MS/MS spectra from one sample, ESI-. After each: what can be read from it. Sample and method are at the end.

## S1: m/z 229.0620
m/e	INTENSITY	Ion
229.062	1390	precursor
186.056	3091	C11H8NO2-
185.072	370
143.070	370
142.066	10000	C10H8N-
130.066	1591	C9H8N-
116.051	440	C8H6N-
100.004	3311	C3H2NO3-
72.009	1379	C2H2NO2-
Result: Ion C12H9N2O3-, likely [M-H]- of C12H10N2O3; structure open. (p = 0.99). Collision energy 27.5.
Structure candidates for C12H10N2O3 [M-H]-, most likely first: 48% 3-(1H-indol-3-yl)-2-isocyanatopropanoic acid, O=C=NC(Cc1c[nH]c2ccccc12)C(=O)O; 3% O=c1[nH]c(Cc2c[nH]c3ccccc23)c(O)o1 (in silico); 3% 5-hydroxy-4-(1H-indol-2-ylmethyl)-3H-1,3-oxazol-2-one, O=c1[nH]c(Cc2cc3ccccc3[nH]2)c(O)o1; 46% other

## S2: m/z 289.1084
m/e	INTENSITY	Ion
289.108	2321	precursor
217.123	1750	C14H17O2-
205.087	8398	C12H13O3-
192.043	1350	C10H8O4-•
191.035	5840	C10H7O4-
177.092	10000	C11H13O2-
163.040	2240	C9H7O3-
148.053	1520	C9H8O2-•
135.045	2111	C8H7O2-
122.037	3040	C7H6O2-•
Result: Ion C16H17O5-, likely [M-H]- of C16H18O5; structure open. (p = 0.98). Collision energy 27.5.

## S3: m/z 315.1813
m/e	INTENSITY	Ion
161.046	2050	C6H9O5-
113.025	3679	C5H5O3-
101.024	5308	C4H5O3-
99.009	1360	C4H3O3-
89.025	2260	C3H5O3-
85.030	4180	C4H5O2-
83.014	1000	C4H3O2-
73.030	2549	C3H5O2-
71.014	10000	C3H3O2-
59.014	4600	C2H3O2-
Result: Ion C16H27O6-, likely [M-H]- of C16H28O6; structure open. Class: Prenol lipids. (p = 0.98). Collision energy 27.5.
Structure candidates for C16H28O6 [M-H]-, most likely first: 5% CC1=CCC(C(C)(C)OC2OC(CO)C(O)C(O)C2O)CC1; 4% CC1(C)C2CCC1(C)C(OC1OC(CO)C(O)C(O)C1O)C2; 4% Perilloside C, C=C(C)C1CCC(COC2OC(CO)C(O)C(O)C2O)CC1; 4% Geranyl beta-D-glucopyranoside, CC(C)=CCCC(C)=CCOC1OC(CO)C(O)C(O)C1O; 83% other

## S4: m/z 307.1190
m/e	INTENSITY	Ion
307.119	3650	precursor
263.129	10000	C15H19O4-
219.139	4180	C14H19O2-
187.113	4641	C13H15O-
159.118	1110	C12H15-
151.076	1450	C9H11O2-
125.061	4829	C7H9O2-
107.087	1050	C8H11-
107.050	880	C7H7O-
73.030	1150	C3H5O2-
Result: Ion C16H19O6-, likely [M-H]- of C16H20O6; structure open. (p = 0.99). Collision energy 27.5.

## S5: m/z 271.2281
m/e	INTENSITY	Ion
271.228	10000	precursor
269.214	80
253.217	170	C16H29O2-
253.181	160
225.222	450	C15H29O-
209.191	130
59.014	50	C2H3O2-
Result: The ion is C16H31O3-. (p = 1.00). Collision energy 27.5.

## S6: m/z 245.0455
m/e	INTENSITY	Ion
245.045	6279	precursor
202.059	600
201.056	10000	C12H9O3-
Result: Ion C13H9O5-, likely [M-H]- of C13H10O5; structure open. (p = 0.92). Collision energy 27.5.

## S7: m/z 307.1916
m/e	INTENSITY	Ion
307.192	3010	precursor
263.202	1120	C17H27O2-
221.191	550	C15H25O-
197.191	430
125.025	10000	C6H5O3-
123.045	400	C7H7O2-
83.014	870	C4H3O2-
81.035	250
65.003	2040	C4HO-
57.035	1830	C3H5O-
Result: Ion C18H27O4-, likely [M-H]- of C18H28O4; structure open. (p = 0.99). Collision energy 27.5.
Structure candidates for C18H28O4 [M-H]-, most likely first: 29% (3,5-dihydroxyphenyl) dodecanoate, CCCCCCCCCCCC(=O)Oc1cc(O)cc(O)c1; 28% 4-hydroxy-6-(4-methyl-2-oxododecyl)pyran-2-one, CCCCCCCCC(C)CC(=O)Cc1cc(O)cc(=O)o1; 11% 4-hydroxy-6-(2-oxotridecyl)pyran-2-one, CCCCCCCCCCCC(=O)Cc1cc(O)cc(=O)o1; 9% Dodecanoylphloroglucinol, CCCCCCCCCCCC(=O)c1c(O)cc(O)cc1O; 3% 2-nonyl-3,4-dihydro-2H-chromene-3,5,7-triol, CCCCCCCCCC1Oc2cc(O)cc(O)c2CC1O; 20% other

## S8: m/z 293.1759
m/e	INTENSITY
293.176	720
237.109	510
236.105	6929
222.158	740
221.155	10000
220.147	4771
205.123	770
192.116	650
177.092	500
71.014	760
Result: Unknown. Collision energy 27.5.

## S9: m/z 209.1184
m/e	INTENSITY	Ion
209.118	8950	precursor
191.108	2810	C12H15O2-
181.123	2571	C11H17O2-
165.128	2271	C11H17O-
165.092	550	C10H13O2-
153.092	680	C9H13O2-
121.030	10000	C7H5O2-
69.035	2571	C4H5O-
61.988	1020
59.014	1470	C2H3O2-
Result: The ion is C12H17O3-. (p = 1.00). Collision energy 27.5.

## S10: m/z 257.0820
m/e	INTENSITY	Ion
257.082	10000	precursor
214.095	530
213.092	7852	C14H13O2-
169.102	230
59.014	170
Result: Ion C15H13O4-, likely [M-H]- of C15H14O4; structure open. (p = 0.98). Collision energy 27.5.

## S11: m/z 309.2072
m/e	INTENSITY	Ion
309.207	7720	precursor
291.197	3940	C18H27O3-
251.165	1260
211.134	1851	C12H19O3-
209.154	3450	C13H21O2-
197.118	10000	C11H17O3-
152.084	950
151.077	1220	C9H11O2-
111.082	2539	C7H11O-
59.014	1080	C2H3O2-
Result: The ion is C18H29O4-. (p = 1.00). Collision energy 27.5.

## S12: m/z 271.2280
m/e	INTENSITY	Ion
271.228	10000	precursor
253.218	150
226.226	390
225.222	6030	C15H29O-
223.207	420	C15H27O-
Result: The ion is C16H31O3-. Class: Fatty Acyls. (p = 1.00). Collision energy 27.5.

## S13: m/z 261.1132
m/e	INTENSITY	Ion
261.113	10000	precursor
217.123	2100	C14H17O2-
189.092	380	C12H13O2-
163.077	2159	C10H11O2-
147.082	160	C10H11O-
137.061	220	C8H9O2-
135.082	230	C9H11O-
121.066	250	C8H9O-
93.035	300	C6H5O-
67.055	130	C5H7-
Result: Ion C15H17O4-, likely [M-H]- of C15H18O4; structure open. (p = 0.96). Collision energy 27.5.

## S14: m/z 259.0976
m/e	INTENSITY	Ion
259.098	10000	precursor
215.108	4509	C14H15O2-
185.097	1450	C13H13O-
163.076	980	C10H11O2-
161.061	7939	C10H9O2-
157.066	1020	C11H9O-
135.045	1100	C8H7O2-
133.066	1130	C9H9O-
97.030	1689	C5H5O2-
57.034	1160	C3H5O-
Result: The ion is C15H15O4-. (p = 1.00). Collision energy 27.5.

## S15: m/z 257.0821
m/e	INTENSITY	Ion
257.082	10000	precursor
231.103	220
213.092	1630	C14H13O2-
187.075	210
183.081	820	C13H11O-
170.105	270
169.102	6919	C13H13-
167.087	2450	C13H11-
141.071	200
70.060	340
Result: Ion C15H13O4-, likely [M-H]- of C15H14O4; structure open. (p = 0.98). Collision energy 27.5.

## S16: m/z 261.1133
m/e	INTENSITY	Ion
261.113	10000	precursor
217.123	4700	C14H17O2-
177.056	450	C10H9O3-
173.133	680	C13H17-
163.077	4470	C10H11O2-
159.045	490	C10H7O2-
137.061	520	C8H9O2-
121.066	540	C8H9O-
97.029	1120	C5H5O2-
61.988	2639
Result: The ion is C15H17O4-. (p = 1.00). Collision energy 27.5.

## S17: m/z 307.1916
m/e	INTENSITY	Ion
307.191	10000	precursor
289.181	3911	C18H25O3-
263.202	2590	C17H27O2-
245.191	1710	C17H25O-
221.191	4431	C15H25O-
209.118	760	C12H17O3-
191.144	690	C13H19O-
185.118	770	C10H17O3-
181.160	4929	C12H21O-
57.035	570	C3H5O-
Result: Ion C18H27O4-, likely [M-H]- of C18H28O4; structure open. (p = 0.98). Collision energy 27.5.

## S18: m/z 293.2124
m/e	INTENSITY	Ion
293.212	4790	precursor
251.202	1750	C16H27O2-
250.226	850
249.222	10000	C17H29O-
236.105	1541
221.155	1870	C14H21O2-
220.147	960
96.960	5332
71.014	210
Result: The ion is C18H29O3-. (p = 1.00). Collision energy 27.5.

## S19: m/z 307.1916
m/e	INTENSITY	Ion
307.191	5508	precursor
289.181	10000	C18H25O3-
245.191	4800	C17H25O-
209.118	3140	C12H17O3-
191.144	1980	C13H19O-
185.118	2321	C10H17O3-
163.113	1541	C11H15O-
137.097	1390	C9H13O-
125.097	1880	C8H13O-
97.066	1340	C6H9O-
Result: Ion C18H27O4-, likely [M-H]- of C18H28O4; structure open. (p = 1.00). Collision energy 27.5.

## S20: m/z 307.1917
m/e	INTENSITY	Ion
307.191	10000	precursor
289.181	4819
263.201	1479
245.191	3521	C17H25O-
209.118	8052	C12H17O3-
181.123	3340	C11H17O2-
165.129	3101	C11H17O-
151.113	2971	C10H15O-
97.066	2390	C6H9O-
59.014	1880	C2H3O2-
Result: Ion C18H27O4-, likely [M-H]- of C18H28O4; structure open. (p = 1.00). Collision energy 27.5.

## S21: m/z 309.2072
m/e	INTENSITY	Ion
309.207	10000	precursor
292.200	420
291.197	4280	C18H27O3-
265.180	740
247.207	440	C17H27O-
233.154	690	C15H21O2-
211.134	480	C12H19O3-
191.144	410	C13H19O-
181.124	390	C11H17O2-
165.128	440	C11H17O-
Result: The ion is C18H29O4-. (p = 1.00). Collision energy 27.5.

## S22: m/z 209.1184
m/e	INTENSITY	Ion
209.118	6060	precursor
191.108	3240	C12H15O2-
179.108	3979	C11H15O2-
165.128	1300
147.118	5161	C11H15-
135.118	4529	C10H15-
119.087	3889	C9H11-
93.071	990	C7H9-
69.035	1270	C4H5O-
59.014	10000	C2H3O2-
Result: The ion is C12H17O3-. (p = 1.00). Collision energy 27.5.

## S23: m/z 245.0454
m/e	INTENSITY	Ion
245.046	2100	precursor
202.063	570
201.056	3721	C12H9O3-
160.049	440
159.045	10000	C10H7O2-
158.037	420
143.050	330
135.045	450
131.050	800	C9H7O-
130.043	400
Result: Ion C13H9O5-, likely [M-H]- of C13H10O5; structure open. Class: Phenols. (p = 1.00). Collision energy 27.5.
Structure candidates for C13H10O5 [M-H]-, most likely first: 22% hispidin, O=c1cc(O)cc(C=Cc2ccc(O)c(O)c2)o1; 78% other

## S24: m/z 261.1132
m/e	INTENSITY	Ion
261.113	1500	precursor
217.123	1930	C14H17O2-
164.080	310
163.077	10000	C10H11O2-
148.053	500
137.061	570	C8H9O2-
135.081	370
121.066	2510	C8H9O-
81.035	270
61.988	610
Result: Ion C15H17O4-, likely [M-H]- of C15H18O4; structure open. (p = 0.98). Collision energy 27.5.

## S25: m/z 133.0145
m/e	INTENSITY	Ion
133.014	2159	precursor
116.007	310
115.004	10000	C4H3O4-
89.025	960	C3H5O3-
87.009	680	C3H3O3-
72.993	1780	C2HO3-
72.017	310
71.014	8569	C3H3O2-
59.014	310
Result: The ion is C4H5O5-. Class: Hydroxy acids and derivatives. (p = 1.00). Collision energy 27.5.

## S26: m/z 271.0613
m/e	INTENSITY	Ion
271.061	10000	precursor
256.038	980	C14H8O5-•
253.051	3069	C15H9O4-
225.056	1130	C14H9O3-
161.024	1050	C9H5O3-
149.024	4741	C8H5O3-
135.045	1120	C8H7O2-
121.030	5391	C7H5O2-
109.030	1340	C6H5O2-
93.035	1300	C6H5O-
Result: The ion is C15H11O5-. (p = 1.00). Collision energy 27.5.

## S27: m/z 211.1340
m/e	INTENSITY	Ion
211.134	10000	precursor
193.123	2321	C12H17O2-
183.139	180	C11H19O2-
181.124	2310	C11H17O2-
163.113	250	C11H15O-
149.134	250	C11H17-
95.014	150	C5H3O2-
83.050	490	C5H7O-
71.014	160	C3H3O2-
59.014	1250	C2H3O2-
Result: The ion is C12H19O3-. (p = 1.00). Collision energy 27.5.

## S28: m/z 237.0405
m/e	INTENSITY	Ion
237.040	340	precursor
162.028	440
161.025	10000	C9H5O3-
149.061	1120	C9H9O2-
135.045	310
133.030	2120	C8H5O2-
75.009	5239	C2H3O3-
Result: The ion is C11H9O6-. Class: Cinnamic acids and derivatives. (p = 1.00). Collision energy 27.5.

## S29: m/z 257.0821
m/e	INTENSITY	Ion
257.082	9048	precursor
229.087	590	C14H13O3-
228.043	900
227.035	1020	C13H7O4-
215.071	1591	C13H11O3-
213.092	1210	C14H13O2-
199.040	860	C12H7O3-
187.076	10000	C12H11O2-
183.045	620	C12H7O2-
172.053	1790	C11H8O2-•
Result: Ion C15H13O4-, likely [M-H]- of C15H14O4; structure open. (p = 0.98). Collision energy 27.5.

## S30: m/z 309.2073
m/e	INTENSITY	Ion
309.207	10000	precursor
267.197	680	C16H27O3-
266.221	560
265.217	4810	C17H29O2-
263.201	390
237.223	260	C16H29O-
225.186	860	C14H25O2-
209.154	260
195.175	240
152.084	230
Result: The ion is C18H29O4-. (p = 1.00). Collision energy 27.5.

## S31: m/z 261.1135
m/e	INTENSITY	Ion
261.113	10000	precursor
218.127	580
217.123	8862	C14H17O2-
189.128	640	C13H17O-
173.133	550	C13H17-
133.029	220
123.045	840	C7H7O2-
61.988	250
Result: Ion C15H17O4-, likely [M-H]- of C15H18O4; structure open. (p = 0.91). Collision energy 27.5.

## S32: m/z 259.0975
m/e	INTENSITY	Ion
259.098	10000	precursor
215.108	6001	C14H15O2-
187.113	1810	C13H15O-
161.061	1830	C10H9O2-
145.066	690	C10H9O-
133.066	1610	C9H9O-
123.045	700	C7H7O2-
121.066	760	C8H9O-
107.050	1420	C7H7O-
81.035	1190	C5H5O-
Result: Ion C15H15O4-, likely [M-H]- of C15H16O4; structure open. (p = 0.99). Collision energy 27.5.

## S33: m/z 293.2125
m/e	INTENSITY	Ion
293.212	10000	precursor
236.106	1120
221.155	1500	C14H21O2-
220.147	820	C14H20O2-•
197.119	390	C11H17O3-
185.118	870	C10H17O3-
149.097	260	C10H13O-
125.097	350	C8H13O-
96.960	460
71.014	180	C3H3O2-
Result: The ion is C18H29O3-. Class: Fatty Acyls. (p = 1.00). Collision energy 27.5.

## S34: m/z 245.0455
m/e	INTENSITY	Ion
245.046	2120	precursor
201.056	3760	C12H9O3-
160.049	440
159.045	10000	C10H7O2-
158.037	450
157.030	510
143.050	370
133.030	670	C8H5O2-
131.050	790	C9H7O-
130.042	430
Result: Ion C13H9O5-, likely [M-H]- of C13H10O5; structure open. Class: Phenols. (p = 1.00). Collision energy 27.5.
Structure candidates for C13H10O5 [M-H]-, most likely first: 22% hispidin, O=c1cc(O)cc(C=Cc2ccc(O)c(O)c2)o1; 78% other

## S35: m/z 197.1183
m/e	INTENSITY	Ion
197.118	980	precursor
182.022	420
179.108	2000	C11H15O2-
154.132	400
153.129	10000	C10H17O-
126.905	260
123.009	280
122.038	200
99.082	340
97.066	1420	C6H9O-
Result: The ion is C11H17O3-. (p = 1.00). Collision energy 27.5.

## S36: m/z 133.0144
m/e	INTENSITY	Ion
133.014	2061	precursor
116.007	340
115.004	10000	C4H3O4-
89.025	880	C3H5O3-
87.009	350
72.993	2120	C2HO3-
72.017	260
71.014	8130	C3H3O2-
59.014	310
Result: The ion is C4H5O5-. Class: Hydroxy acids and derivatives. (p = 1.00). Collision energy 27.5.

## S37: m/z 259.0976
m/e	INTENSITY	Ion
259.098	10000	precursor
215.108	1370	C14H15O2-
187.113	710	C13H15O-
177.056	570	C10H9O3-
161.061	1420	C10H9O2-
133.066	1130	C9H9O-
121.066	710	C8H9O-
93.035	580	C6H5O-
80.027	380	C5H4O-•
57.034	350	C3H5O-
Result: Ion C15H15O4-, likely [M-H]- of C15H16O4; structure open. (p = 0.97). Collision energy 27.5.

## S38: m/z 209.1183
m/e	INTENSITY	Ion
209.118	9702	precursor
191.108	840	C12H15O2-
163.113	1040	C11H15O-
125.097	2280	C8H13O-
124.041	810
121.030	10000	C7H5O2-
92.998	530
83.014	2759	C4H3O2-
81.035	500	C5H5O-
61.988	1820
Result: The ion is C12H17O3-. (p = 1.00). Collision energy 27.5.

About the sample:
Source given for the study: Nephrolepis auriculata
Mass spectrometer: Q Exactive
Project: Reference metabolome of Nephrolepis auriculata, several tissues, redundant spectra removed
